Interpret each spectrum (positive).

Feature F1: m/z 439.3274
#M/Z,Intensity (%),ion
87.0443,11,C4H7O2+
87.0807,9,C5H11O+
89.0599,100,C4H9O2+
101.0600,7,C5H9O2+
101.0963,8,C6H13O+
103.0755,43,C5H11O2+
115.1120,64,C7H15O+
117.0549,12,C5H9O3+
117.0912,20,C6H13O2+
133.0862,86,
147.1017,10,C7H15O3+
159.1383,17,C9H19O2+
173.1539,34,C10H21O2+
191.1280,14,C9H19O4+
Call: C22H47O8+; most likely C22H46O8 as [M+H]+. No structure assigned. Likely class: Organooxygen compounds. Retention time: 535 s.
Chance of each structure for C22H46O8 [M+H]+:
10% CCCCOCCOCCOCCOCCOCCOCCOCCOCCCC
90% not listed

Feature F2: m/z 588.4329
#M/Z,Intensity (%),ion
87.0443,16,C4H7O2+
89.0599,100,C4H9O2+
98.9844,9,
101.0599,9,C5H9O2+
103.0755,26,C5H11O2+
115.1120,41,C7H15O+
117.0548,12,C5H9O3+
117.0911,9,C6H13O2+
131.1068,8,C7H15O2+
133.0862,62,
147.1019,8,C7H15O3+
159.1384,25,C9H19O2+
173.1540,24,C10H21O2+
177.1125,21,C8H17O4+
Call: C28H62NO11+; most likely C28H58O11 as [M+NH4]+. No structure assigned. Likely class: Organooxygen compounds. Retention time: 538 s.
Chance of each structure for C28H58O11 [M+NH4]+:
10% CCC(C)COCCOCCOCCOCCOCCOCCOCCOCCOCCOCCOC(C)C
5% CCCCOCCOCCOCCOCCOCCOCCOCCOCCOCCOCCOCCCC
85% not listed

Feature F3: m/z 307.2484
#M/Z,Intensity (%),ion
81.0702,6,C6H9+
95.0857,6,C7H11+
97.1014,9,C7H13+
101.0963,7,C6H13O+
105.0701,6,C8H9+
107.0857,6,C8H11+
115.1120,100,C7H15O+
117.0912,65,C6H13O2+
119.0858,6,C9H11+
145.1014,7,C11H13+
159.1173,7,C12H15+
173.1540,82,C10H21O2+
275.2053,8,
289.1848,7,
Call: C16H35O5+; most likely C16H34O5 as [M+H]+. No structure assigned. Likely class: Organooxygen compounds. Retention time: 539 s.

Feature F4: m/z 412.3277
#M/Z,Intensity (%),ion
89.0599,100,C4H9O2+
101.0600,12,C5H9O2+
103.0756,53,C5H11O2+
115.1120,68,C7H15O+
117.0548,38,C5H9O3+
117.0912,17,C6H13O2+
131.1070,25,C7H15O2+
147.1019,41,C7H15O3+
159.1383,39,C9H19O2+
173.1540,60,C10H21O2+
205.1435,16,C10H21O4+
271.2274,20,
395.3016,17,C20H43O7+
412.3217,11,
Call: C20H46NO7+; most likely C20H42O7 as [M+NH4]+. No structure assigned. Likely class: Organooxygen compounds. Retention time: 539 s.
Chance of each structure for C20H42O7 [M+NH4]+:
9% CCCCOCC(C)OCC(C)OCC(C)OCC(C)OCCOCCO (in silico)
4% CCCCOCCCOCCCOCCCOCCCOCCOCCO (in silico)
87% not listed

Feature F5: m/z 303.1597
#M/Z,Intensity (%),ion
95.0857,3,C7H11+
127.1119,4,C8H15O+
133.1014,8,
211.1489,7,C16H19+
213.1642,5,C16H21+
221.1539,6,C14H21O2+
225.1289,4,
239.1446,3,
240.1514,10,C17H20O+•
243.1384,4,C16H19O2+
257.1541,27,C17H21O2+
285.1491,75,C18H21O3+
285.1820,4,
303.1598,100,C18H23O4+ precursor
Call: The ion is C18H23O4+. Retention time: 540 s.

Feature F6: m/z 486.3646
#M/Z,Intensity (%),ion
87.0444,6,C4H7O2+
89.0599,100,C4H9O2+
95.0859,4,C7H11+
99.1169,5,C7H15+
105.0701,4,C8H9+
107.0857,5,C8H11+
115.0757,6,C6H11O2+
117.0911,8,C6H13O2+
133.0862,54,
143.1431,6,C9H19O+
177.1125,17,C8H17O4+
187.1695,12,C11H23O2+
231.1962,6,C13H27O3+
469.3374,12,C23H49O9+
Call: C23H52NO9+; most likely C23H48O9 as [M+NH4]+. No structure assigned. Likely class: Organooxygen compounds. Retention time: 540 s.
Chance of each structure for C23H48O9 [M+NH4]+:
26% CCCCCCCOCCOCCOCCOCCOCCOCCOCCOCCO
4% CCC(C)CCCOCCOCCOCCOCCOCCOCCOCCOCCO
70% not listed

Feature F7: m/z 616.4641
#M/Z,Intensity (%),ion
99.0806,6,C6H11O+
101.0963,5,C6H13O+
115.0756,17,C6H11O2+
117.0912,100,C6H13O2+
175.1332,42,C9H19O3+
233.1752,15,C12H25O4+
291.2170,4,
Call: [M+NH4]+ of C30H62O11: PPG (10), CC(O)COC(C)COC(C)COC(C)COC(C)COC(C)COC(C)COC(C)COC(C)COC(C)CO, or an isomer much like it. Likely class: Organooxygen compounds. Retention time: 541 s.
Chance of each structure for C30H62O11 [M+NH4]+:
48% PPG (10), CC(O)COC(C)COC(C)COC(C)COC(C)COC(C)COC(C)COC(C)COC(C)COC(C)CO
10% CC(O)COC(C)COC(C)COC(C)COC(C)COCC(C)OCC(C)OCC(C)OCC(C)OCC(C)O
42% not listed

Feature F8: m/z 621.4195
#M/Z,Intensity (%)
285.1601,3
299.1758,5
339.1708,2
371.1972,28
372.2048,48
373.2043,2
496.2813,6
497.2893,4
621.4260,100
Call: Not annotated. Retention time: 541 s.

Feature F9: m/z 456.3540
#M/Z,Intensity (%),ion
89.0599,100,C4H9O2+
95.0854,13,C7H11+
101.0600,20,C5H9O2+
103.0755,82,C5H11O2+
115.1120,70,C7H15O+
117.0549,71,C5H9O3+
117.0911,17,C6H13O2+
131.1069,13,C7H15O2+
133.0862,61,
147.1020,20,C7H15O3+
159.1383,76,C9H19O2+
173.1538,43,C10H21O2+
191.1281,20,C9H19O4+
439.3281,14,C22H47O8+
Call: C22H50NO8+; most likely C22H46O8 as [M+NH4]+. No structure assigned. Likely class: Organooxygen compounds. Retention time: 542 s.

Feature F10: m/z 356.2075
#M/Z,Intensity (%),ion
83.0858,4,C6H11+
117.0548,78,C5H9O3+
123.1170,3,
129.0912,3,
149.0963,8,C10H13O+
175.1120,4,C12H15O+
177.0549,30,C10H9O3+
205.1227,29,C13H17O2+
255.0867,6,C12H15O6+
265.1439,44,C15H21O4+
321.1704,100,C18H25O5+
Call: The ion is C18H30NO6+. Retention time: 543 s.

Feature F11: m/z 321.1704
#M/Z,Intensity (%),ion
91.0544,7,C7H7+
117.0548,79,C5H9O3+
133.0650,9,C9H9O+
147.0443,12,C9H7O2+
161.0963,6,C11H13O+
175.1121,19,C12H15O+
177.0549,100,C10H9O3+
187.1120,7,C13H15O+
205.1227,92,C13H17O2+
219.1382,5,C14H19O2+
255.0868,8,
261.1493,7,C16H21O3+
265.1440,9,C15H21O4+
321.1706,93,C18H25O5+ precursor
Call: The ion is C18H25O5+. Retention time: 543 s.

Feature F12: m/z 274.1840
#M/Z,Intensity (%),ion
81.0702,37,C6H9+
93.0701,6,C7H9+
95.0857,39,C7H11+
105.0701,8,C8H9+
119.0858,17,C9H11+
121.1014,7,C9H13+
133.1014,11,
135.1171,18,C10H15+
137.1328,100,C10H17+
161.1328,53,C12H17+
179.1434,40,C12H19O+
256.2640,6,
257.1575,19,C14H25O2S+
274.1842,6,C14H28NO2S+ precursor
Call: The ion is C14H28NO2S+. Retention time: 544 s.

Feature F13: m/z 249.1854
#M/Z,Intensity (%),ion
119.0856,4,C9H11+
133.1013,7,
147.1169,7,C11H15+
161.0963,36,C11H13O+
173.1326,5,C13H17+
175.1119,6,C12H15O+
189.1276,6,C13H17O+
189.1638,7,C14H21+
191.1431,8,C13H19O+
213.1639,6,C16H21+
231.1746,100,C16H23O+
249.1852,55,C16H25O2+ precursor
Call: C16H25O2+; most likely C16H24O2 as [M+H]+. No structure assigned. Retention time: 545 s.
Chance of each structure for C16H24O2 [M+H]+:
13% CC1=C2CC3CC(CO)C(C)C2(CC1=O)C3(C)C
8% CCCC1CCC2=C(CCC3(C)C2=CCC3O)O1
4% CC1(C)CCCC2(C)C1=CC(=O)C1(C)OCCC21
75% not listed

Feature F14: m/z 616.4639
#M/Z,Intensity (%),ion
99.0807,7,C6H11O+
101.0963,6,C6H13O+
115.0756,20,C6H11O2+
117.0912,100,C6H13O2+
131.0704,4,
157.1227,4,C9H17O2+
175.1332,44,C9H19O3+
233.1753,15,C12H25O4+
291.2173,4,C15H31O5+
Call: [M+NH4]+ of C30H62O11: PPG (10), CC(O)COC(C)COC(C)COC(C)COC(C)COC(C)COC(C)COC(C)COC(C)COC(C)CO, or an isomer much like it. Likely class: Organooxygen compounds. Retention time: 546 s.
Chance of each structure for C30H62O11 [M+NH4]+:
48% PPG (10), CC(O)COC(C)COC(C)COC(C)COC(C)COC(C)COC(C)COC(C)COC(C)COC(C)CO
10% CC(O)COC(C)COC(C)COC(C)COC(C)COCC(C)OCC(C)OCC(C)OCC(C)OCC(C)O
42% not listed

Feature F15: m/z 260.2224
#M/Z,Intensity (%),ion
88.0758,100,C4H10NO+
106.0864,20,C4H12NO2+
199.1694,61,C12H23O2+
260.2224,31,C14H30NO3+ precursor
Call: C14H30NO3+; most likely C14H29NO3 as [M+H]+. No structure assigned. Likely class: Fatty Acyls. Retention time: 547 s.
Chance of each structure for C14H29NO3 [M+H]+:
30% N,N-bis(2-hydroxyethyl)decanamide, CCCCCCCCCC(=O)N(CCO)CCO
9% 2-(2-hydroxyethylamino)ethyl decanoate, CCCCCCCCCC(=O)OCCNCCO
61% not listed

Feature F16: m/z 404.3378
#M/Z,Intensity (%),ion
81.0702,3,
88.0759,56,C4H10NO+
95.0857,4,C7H11+
106.0865,100,C4H12NO2+
109.1015,3,
325.2745,7,C20H37O3+
368.3168,30,C22H42NO3+
373.1894,4,
386.3273,38,C22H44NO4+
404.3382,11,C22H46NO5+ precursor
Call: C22H46NO5+; most likely C22H45NO5 as [M+H]+. No structure assigned. Likely class: Fatty Acyls. Retention time: 549 s.
Chance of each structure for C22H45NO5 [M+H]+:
15% CCCCCCCCC(O)C(O)CCCCCCCC(=O)N(CCO)CCO (in silico)
85% not listed

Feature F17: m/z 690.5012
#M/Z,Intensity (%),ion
87.0443,12,C4H7O2+
87.0806,10,C5H11O+
89.0599,100,C4H9O2+
101.0599,10,C5H9O2+
101.0963,29,C6H13O+
103.0755,29,C5H11O2+
115.1120,9,C7H15O+
117.0912,10,C6H13O2+
131.1069,14,C7H15O2+
133.0862,25,
145.1226,31,C8H17O2+
159.1383,24,C9H19O2+
189.1487,11,C10H21O3+
203.1646,9,C11H23O3+
Call: C33H72NO13+; most likely C33H68O13 as [M+NH4]+. No structure assigned. Likely class: Organooxygen compounds. Retention time: 550 s.

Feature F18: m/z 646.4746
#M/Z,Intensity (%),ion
83.0858,9,C6H11+
87.0443,10,C4H7O2+
87.0807,9,C5H11O+
89.0599,100,C4H9O2+
101.0599,10,C5H9O2+
101.0963,31,C6H13O+
103.0755,22,C5H11O2+
131.1069,16,C7H15O2+
133.0862,17,
145.1226,40,C8H17O2+
147.1018,9,C7H15O3+
159.1383,19,C9H19O2+
189.1488,14,C10H21O3+
203.1646,10,C11H23O3+
Call: C31H68NO12+; most likely C31H64O12 as [M+NH4]+. No structure assigned. Retention time: 551 s.

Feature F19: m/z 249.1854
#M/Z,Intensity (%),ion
119.0857,5,C9H11+
133.1013,13,
147.1170,6,C11H15+
161.0963,26,C11H13O+
161.1326,19,C12H17+
163.1119,5,C11H15O+
175.1119,10,C12H15O+
189.1276,6,C13H17O+
189.1638,6,C14H21+
191.1432,5,C13H19O+
203.1433,5,C14H19O+
213.1640,8,C16H21+
231.1747,100,C16H23O+
249.1853,46,C16H25O2+ precursor
Call: C16H25O2+; most likely C16H24O2 as [M+H]+. No structure assigned. Retention time: 551 s.

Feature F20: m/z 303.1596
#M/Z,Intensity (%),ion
109.0994,4,
117.0528,5,
175.0756,5,C11H11O2+
187.0758,4,C12H11O2+
211.1487,5,C16H19+
213.1642,5,C16H21+
225.1281,4,C16H17O+
239.1444,4,C17H19O+
240.1513,9,C17H20O+•
243.1387,4,C16H19O2+
257.1541,17,C17H21O2+
285.1491,76,C18H21O3+
285.1826,4,
303.1602,100,C18H23O4+ precursor
Call: The ion is C18H23O4+. Retention time: 552 s.

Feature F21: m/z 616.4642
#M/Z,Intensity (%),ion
87.0443,5,C4H7O2+
89.0599,16,C4H9O2+
99.0806,9,C6H11O+
101.0963,8,C6H13O+
115.0756,26,C6H11O2+
117.0548,23,C5H9O3+
117.0912,100,C6H13O2+
131.0705,17,C6H11O3+
133.0862,12,
145.0862,15,C7H13O3+
157.1226,4,
175.1332,43,C9H19O3+
233.1752,19,C12H25O4+
291.2170,4,C15H31O5+
Call: [M+NH4]+ of C30H62O11: PPG (10), CC(O)COC(C)COC(C)COC(C)COC(C)COC(C)COC(C)COC(C)COC(C)COC(C)CO, or an isomer much like it. Likely class: Organooxygen compounds. Retention time: 552 s.
Chance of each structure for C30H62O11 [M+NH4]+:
46% PPG (10), CC(O)COC(C)COC(C)COC(C)COC(C)COC(C)COC(C)COC(C)COC(C)COC(C)CO
10% CC(O)COC(C)COC(C)COC(C)COC(C)COCC(C)OCC(C)OCC(C)OCC(C)OCC(C)O
44% not listed

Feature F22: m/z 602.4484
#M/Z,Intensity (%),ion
87.0442,11,C4H7O2+
87.0806,12,C5H11O+
89.0599,100,C4H9O2+
101.0599,13,C5H9O2+
101.0962,28,C6H13O+
103.0755,56,C5H11O2+
115.1119,17,C7H15O+
131.1068,20,C7H15O2+
133.0861,19,
145.1225,36,C8H17O2+
147.1017,14,C7H15O3+
159.1382,51,C9H19O2+
189.1488,11,C10H21O3+
203.1645,15,C11H23O3+
Call: C29H64NO11+; most likely C29H60O11 as [M+NH4]+. No structure assigned. Likely class: Organooxygen compounds. Retention time: 554 s.

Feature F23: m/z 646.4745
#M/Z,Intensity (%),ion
87.0443,15,C4H7O2+
87.0806,13,C5H11O+
89.0599,96,C4H9O2+
101.0599,13,C5H9O2+
101.0963,9,C6H13O+
103.0755,93,C5H11O2+
115.1119,36,C7H15O+
117.0912,12,C6H13O2+
131.1069,20,C7H15O2+
133.0861,50,
145.1226,11,C8H17O2+
147.1018,16,C7H15O3+
159.1383,100,C9H19O2+
177.1124,10,C8H17O4+
Call: C31H68NO12+; most likely C31H64O12 as [M+NH4]+. No structure assigned. Retention time: 557 s.

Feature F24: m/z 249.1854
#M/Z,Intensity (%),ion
107.0856,11,C8H11+
119.0857,22,C9H11+
121.1013,28,C9H13+
133.1013,37,
147.1170,26,C11H15+
149.0963,13,C10H13O+
161.0963,16,C11H13O+
167.1069,70,C10H15O2+
189.1280,12,C13H17O+
189.1639,82,C14H21+
193.1224,26,C12H17O2+
207.1746,18,C14H23O+
231.1747,53,C16H23O+
249.1853,100,C16H25O2+ precursor
Call: C16H25O2+; most likely C16H24O2 as [M+H]+. No structure assigned. Retention time: 557 s.

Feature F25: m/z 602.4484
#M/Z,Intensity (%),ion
87.0443,13,C4H7O2+
87.0807,14,C5H11O+
89.0599,93,C4H9O2+
101.0599,13,C5H9O2+
103.0755,92,C5H11O2+
115.1120,46,C7H15O+
117.0912,12,C6H13O2+
131.1069,20,C7H15O2+
133.0861,43,
145.1226,9,C8H17O2+
147.1018,18,C7H15O3+
159.1383,100,C9H19O2+
177.1125,10,C8H17O4+
191.1282,10,C9H19O4+
Call: C29H64NO11+; most likely C29H60O11 as [M+NH4]+. No structure assigned. Likely class: Organooxygen compounds. Retention time: 561 s.

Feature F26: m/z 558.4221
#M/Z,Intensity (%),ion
87.0443,8,C4H7O2+
87.0807,13,C5H11O+
89.0599,58,C4H9O2+
101.0599,12,C5H9O2+
101.0963,9,C6H13O+
103.0755,89,C5H11O2+
115.1120,34,C7H15O+
131.1069,18,C7H15O2+
133.0861,14,
145.1226,11,C8H17O2+
147.1018,18,C7H15O3+
159.1383,100,C9H19O2+
178.0865,13,C10H12NO2+
203.1646,7,C11H23O3+
Call: C27H60NO10+; most likely C27H56O10 as [M+NH4]+. No structure assigned. Likely class: Organooxygen compounds. Retention time: 561 s.
Chance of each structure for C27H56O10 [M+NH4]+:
11% CCCCCOCCOCCOCCOCCOCCOCCOCCOCCOCCOCCCC
89% not listed

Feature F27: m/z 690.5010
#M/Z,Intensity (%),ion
87.0443,18,C4H7O2+
87.0807,11,C5H11O+
89.0599,100,C4H9O2+
101.0600,10,C5H9O2+
103.0756,46,C5H11O2+
115.1120,43,C7H15O+
117.0912,11,C6H13O2+
131.0706,7,C6H11O3+
131.1070,10,C7H15O2+
133.0862,62,
147.1018,10,C7H15O3+
159.1383,42,C9H19O2+
173.1540,19,C10H21O2+
177.1125,18,C8H17O4+
Call: C33H72NO13+; most likely C33H68O13 as [M+NH4]+. No structure assigned. Likely class: Organooxygen compounds. Retention time: 562 s.

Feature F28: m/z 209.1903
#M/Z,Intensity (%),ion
83.0858,18,C6H11+
85.1014,12,C6H13+
95.0857,39,C7H11+
97.0650,7,C6H9O+
107.0857,20,C8H11+
109.1013,19,C8H13+
111.0806,11,C7H11O+
121.1013,12,C9H13+
125.0963,38,C8H13O+
135.1169,36,C10H15+
153.1276,83,C10H17O+
167.1433,13,C11H19O+
191.1796,9,C14H23+
209.1903,100,C14H25O+ precursor
Call: The ion is C14H25O+. Retention time: 563 s.

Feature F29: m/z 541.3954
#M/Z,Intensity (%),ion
81.0702,9,C6H9+
87.0443,14,C4H7O2+
87.0807,18,C5H11O+
89.0599,100,C4H9O2+
101.0599,19,C5H9O2+
101.0963,8,C6H13O+
103.0756,92,C5H11O2+
115.1120,48,C7H15O+
117.0912,18,C6H13O2+
131.1069,13,C7H15O2+
133.0862,46,
147.1019,19,C7H15O3+
159.1384,62,C9H19O2+
173.1541,17,C10H21O2+
Call: C27H57O10+; most likely C27H56O10 as [M+H]+. No structure assigned. Likely class: Organooxygen compounds. Retention time: 565 s.

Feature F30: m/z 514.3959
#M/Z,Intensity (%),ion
87.0807,14,C5H11O+
89.0599,57,C4H9O2+
101.0600,11,C5H9O2+
101.0963,9,C6H13O+
103.0756,94,C5H11O2+
115.1120,53,C7H15O+
117.0912,10,C6H13O2+
131.1069,16,C7H15O2+
133.0861,15,
145.1226,11,C8H17O2+
147.1019,24,C7H15O3+
159.1383,100,C9H19O2+
173.1540,23,C10H21O2+
191.1282,7,C9H19O4+
Call: C25H56NO9+; most likely C25H52O9 as [M+NH4]+. No structure assigned. Likely class: Organooxygen compounds. Retention time: 567 s.

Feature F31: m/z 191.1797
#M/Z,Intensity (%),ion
83.0857,17,C6H11+
91.0543,6,C7H7+
93.0700,10,C7H9+
95.0856,4,C7H11+
105.0699,5,C8H9+
107.0856,25,C8H11+
109.1013,6,C8H13+
119.0856,12,C9H11+
121.1013,30,C9H13+
133.1013,4,
135.1169,100,C10H15+
145.1013,7,
149.1326,12,C11H17+
191.1795,29,C14H23+ precursor
Call: The ion is C14H23+. Retention time: 568 s.

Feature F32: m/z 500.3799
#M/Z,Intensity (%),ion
87.0443,5,C4H7O2+
89.0599,100,C4H9O2+
113.1327,4,
117.0911,4,C6H13O2+
133.0862,61,
177.1125,20,C8H17O4+
221.1385,3,
245.2115,3,
371.2284,11,C16H35O9+
483.3535,7,C24H51O9+
Call: C24H54NO9+; most likely C24H50O9 as [M+NH4]+. No structure assigned. Likely class: Organooxygen compounds. Retention time: 574 s.
Chance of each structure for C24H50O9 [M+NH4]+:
47% CCCCCCCCOCCOCCOCCOCCOCCOCCOCCOCCO
5% CCCCC(CC)COCCOCCOCCOCCOCCOCCOCCOCCO
48% not listed

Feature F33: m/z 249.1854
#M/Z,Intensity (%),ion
119.0856,20,C9H11+
121.0649,8,C8H9O+
121.1012,10,C9H13+
123.1169,12,C9H15+
133.1012,33,
147.1169,14,C11H15+
167.1068,16,C10H15O2+
175.1483,99,C13H19+
189.1639,11,C14H21+
193.1224,18,C12H17O2+
203.1796,10,C15H23+
207.1745,12,C14H23O+
231.1746,19,C16H23O+
249.1852,100,C16H25O2+ precursor
Call: The ion is C16H25O2+. Retention time: 580 s.

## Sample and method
Source given for the study: environmental samples
Mass spectrometer: Q Exactive
Study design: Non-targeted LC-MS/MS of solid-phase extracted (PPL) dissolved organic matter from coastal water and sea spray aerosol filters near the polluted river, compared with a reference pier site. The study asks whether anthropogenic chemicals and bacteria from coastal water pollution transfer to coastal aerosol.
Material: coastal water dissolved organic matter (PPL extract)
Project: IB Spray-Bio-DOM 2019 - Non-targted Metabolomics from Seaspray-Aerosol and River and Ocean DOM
